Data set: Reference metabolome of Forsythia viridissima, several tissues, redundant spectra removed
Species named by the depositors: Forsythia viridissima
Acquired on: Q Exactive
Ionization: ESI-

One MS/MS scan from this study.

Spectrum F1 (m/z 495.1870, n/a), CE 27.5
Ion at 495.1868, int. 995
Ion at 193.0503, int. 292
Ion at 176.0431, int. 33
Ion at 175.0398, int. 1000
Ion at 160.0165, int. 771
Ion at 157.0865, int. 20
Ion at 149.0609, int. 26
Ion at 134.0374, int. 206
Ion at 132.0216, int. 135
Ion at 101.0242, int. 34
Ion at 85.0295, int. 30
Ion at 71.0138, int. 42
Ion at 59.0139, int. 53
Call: Ion C24H31O11-, likely [M-H]- of C24H32O11; structure open. Likely class: Cinnamic acids and derivatives. Estimated probability 0.98.
Peaks:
  495.1868: C24H31O11- precursor
  193.0503: C10H9O4-
  175.0398: C10H7O3-
  134.0374: C8H6O2-•
  71.0138: C3H3O2-
  59.0139: C2H3O2-
